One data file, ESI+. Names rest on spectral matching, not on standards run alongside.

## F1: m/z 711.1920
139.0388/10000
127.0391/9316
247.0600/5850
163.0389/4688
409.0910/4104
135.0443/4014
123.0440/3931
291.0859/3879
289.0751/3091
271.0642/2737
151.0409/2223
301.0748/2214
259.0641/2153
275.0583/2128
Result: C35H35O16+; most likely C35H34O16 as [M+H]+. No structure assigned. Class: Flavonoids. Confidence 0.97. It comes off at 91 s.
Assigned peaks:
409.0910 = C22H17O8+
291.0859 = C15H15O6+
247.0600 = C13H11O5+
163.0389 = C9H7O3+
139.0388 = C7H7O3+
135.0443 = C8H7O2+
127.0391 = C6H7O3+
123.0440 = C7H7O2+
Possible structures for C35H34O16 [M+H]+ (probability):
Oc1cc(O)c2c(c1)OC(c1ccc(O)c(O)c1)C(OC1OCC(O)C(O)C1O)C2c1c(O)cc(O)c2c1OC(c1ccc(O)c(O)c1)C(O)C2 (in silico) (16%)
Oc1cc(O)c2c(c1)OC(c1ccc(O)c(O)c1)C(O)C2c1c(OC2OCC(O)C(O)C2O)cc(O)c2c1OC(c1ccc(O)c(O)c1)C(O)C2 (6%)
something else (78%)

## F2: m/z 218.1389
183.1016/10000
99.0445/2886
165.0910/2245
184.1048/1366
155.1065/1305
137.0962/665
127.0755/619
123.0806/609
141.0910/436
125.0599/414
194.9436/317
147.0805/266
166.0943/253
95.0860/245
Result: C10H20NO4+; most likely C10H16O4 as [M+NH4]+. No structure assigned. Confidence 0.99. It comes off at 91 s.
Assigned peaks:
183.1016 = C10H15O3+ (loss of H2O + NH3)
165.0910 = C10H13O2+ (loss of 2 H2O + NH3)
155.1065 = C9H15O2+ (loss of CH5NO2)
141.0910 = C8H13O2+ (loss of C2H7NO2)
137.0962 = C9H13O+ (loss of CH7NO3)
127.0755 = C7H11O2+ (loss of C3H9NO2)
125.0599 = C7H9O2+ (loss of C3H11NO2)
99.0445 = C5H7O2+
Possible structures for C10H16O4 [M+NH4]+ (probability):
6,9-dioxo-decanoic acid, CC(=O)CCC(=O)CCCCC(=O)O (18%)
something else (82%)

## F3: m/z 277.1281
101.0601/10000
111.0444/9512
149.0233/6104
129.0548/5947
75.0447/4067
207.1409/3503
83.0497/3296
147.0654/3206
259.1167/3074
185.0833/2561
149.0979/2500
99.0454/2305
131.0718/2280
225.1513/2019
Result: Ion formula C12H21O7+; adduct and structure open. Confidence 0.99. It comes off at 92 s.
Assigned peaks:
259.1167 = C12H19O6+ (loss of H2O)
149.0233 = C8H5O3+
147.0654 = C6H11O4+
129.0548 = C6H9O3+
111.0444 = C6H7O2+
101.0601 = C5H9O2+
83.0497 = C5H7O+
75.0447 = C3H7O2+

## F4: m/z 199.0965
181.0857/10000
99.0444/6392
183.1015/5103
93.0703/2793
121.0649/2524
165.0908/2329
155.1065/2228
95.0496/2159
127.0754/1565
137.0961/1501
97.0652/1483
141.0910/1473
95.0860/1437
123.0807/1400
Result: Ion formula C10H15O4+; adduct and structure open. Confidence 1.00. It comes off at 92 s.
Assigned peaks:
181.0857 = C10H13O3+ (loss of H2O)
155.1065 = C9H15O2+ (loss of CO2)
141.0910 = C8H13O2+ (loss of C2H2O2)
137.0961 = C9H13O+ (loss of CH2O3)
127.0754 = C7H11O2+ (loss of C3H4O2)
121.0649 = C8H9O+ (loss of C2H6O3)
99.0444 = C5H7O2+
97.0652 = C6H9O+
95.0860 = C7H11+
95.0496 = C6H7O+
93.0703 = C7H9+

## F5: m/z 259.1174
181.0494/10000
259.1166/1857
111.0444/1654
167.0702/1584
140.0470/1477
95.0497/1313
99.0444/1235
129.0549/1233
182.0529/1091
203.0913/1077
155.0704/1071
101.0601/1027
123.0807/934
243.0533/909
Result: Ion formula C12H19O6+; adduct and structure open. Confidence 0.98. Possibly an in-source product of F3. It comes off at 93 s.
Assigned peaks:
259.1166 = C12H19O6+ (precursor)
203.0913 = C9H15O5+ (loss of C3H4O)
181.0494 = C9H9O4+ (loss of C3H10O2)
167.0702 = C9H11O3+ (loss of C3H8O3)
155.0704 = C8H11O3+
140.0470 = C7H8O3+•
129.0549 = C6H9O3+
111.0444 = C6H7O2+
101.0601 = C5H9O2+
99.0444 = C5H7O2+
95.0497 = C6H7O+

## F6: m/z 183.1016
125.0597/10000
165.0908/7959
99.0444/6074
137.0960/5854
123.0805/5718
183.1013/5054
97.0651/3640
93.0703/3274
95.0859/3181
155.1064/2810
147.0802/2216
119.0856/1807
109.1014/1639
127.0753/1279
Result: Ion formula C10H15O3+; adduct and structure open. Confidence 1.00. It comes off at 94 s.
Assigned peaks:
183.1013 = C10H15O3+ (precursor)
165.0908 = C10H13O2+ (loss of H2O)
155.1064 = C9H15O2+ (loss of CO)
147.0802 = C10H11O+ (loss of 2 H2O)
137.0960 = C9H13O+ (loss of CH2O2)
127.0753 = C7H11O2+ (loss of C3H4O)
125.0597 = C7H9O2+ (loss of C3H6O)
119.0856 = C9H11+ (loss of CH2O2 + H2O)
109.1014 = C8H13+ (loss of C2H2O3)
99.0444 = C5H7O2+ (loss of C5H8O)
97.0651 = C6H9O+ (loss of C4H6O2)
95.0859 = C7H11+ (loss of C3H4O3)
93.0703 = C7H9+ (loss of C3H6O3)

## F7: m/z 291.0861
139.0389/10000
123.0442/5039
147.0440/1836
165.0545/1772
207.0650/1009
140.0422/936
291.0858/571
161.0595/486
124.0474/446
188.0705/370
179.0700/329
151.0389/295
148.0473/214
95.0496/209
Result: [M+H]+, C15H14O6, Oc1cc(O)c2c(c1)OC(c1ccc(O)c(O)c1)C(O)C2, epicatechin [level 2] Could also be 3`,4,4`,5,7-Pentahydroxyflavan (Oc1cc(O)c2c(c1)OC(c1ccc(O)c(O)c1)CC2O). Class: Phenylpropanoids and polyketides / Flavonoids. It comes off at 96 s.
Assigned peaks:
291.0858 = C15H15O6+ (precursor)
207.0650 = C11H11O4+ (loss of C4H4O2)
179.0700 = C10H11O3+
165.0545 = C9H9O3+
161.0595 = C10H9O2+
151.0389 = C8H7O3+
147.0440 = C9H7O2+
139.0389 = C7H7O3+
123.0442 = C7H7O2+
95.0496 = C6H7O+

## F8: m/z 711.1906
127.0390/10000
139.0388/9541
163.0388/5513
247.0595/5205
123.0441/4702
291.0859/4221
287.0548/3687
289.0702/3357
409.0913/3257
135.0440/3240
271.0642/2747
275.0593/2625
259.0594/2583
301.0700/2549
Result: C35H35O16+; most likely C35H34O16 as [M+H]+. No structure assigned. Class: Flavonoids. Confidence 0.98. It comes off at 97 s.
Assigned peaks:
409.0913 = C22H17O8+
301.0700 = C16H13O6+
291.0859 = C15H15O6+
289.0702 = C15H13O6+
287.0548 = C15H11O6+
259.0594 = C14H11O5+
247.0595 = C13H11O5+
163.0388 = C9H7O3+
139.0388 = C7H7O3+
135.0440 = C8H7O2+
127.0390 = C6H7O3+
123.0441 = C7H7O2+
Possible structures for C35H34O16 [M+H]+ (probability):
Oc1cc(O)c2c(c1)OC(c1ccc(O)c(O)c1)C(OC1OCC(O)C(O)C1O)C2c1c(O)cc(O)c2c1OC(c1ccc(O)c(O)c1)C(O)C2 (in silico) (16%)
Oc1cc(O)c2c(c1)OC(c1ccc(O)c(O)c1)C(O)C2c1c(OC2OCC(O)C(O)C2O)cc(O)c2c1OC(c1ccc(O)c(O)c1)C(O)C2 (6%)
something else (78%)

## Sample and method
Source: Homo sapiens
Mass spectrometer: Q Exactive
Preparation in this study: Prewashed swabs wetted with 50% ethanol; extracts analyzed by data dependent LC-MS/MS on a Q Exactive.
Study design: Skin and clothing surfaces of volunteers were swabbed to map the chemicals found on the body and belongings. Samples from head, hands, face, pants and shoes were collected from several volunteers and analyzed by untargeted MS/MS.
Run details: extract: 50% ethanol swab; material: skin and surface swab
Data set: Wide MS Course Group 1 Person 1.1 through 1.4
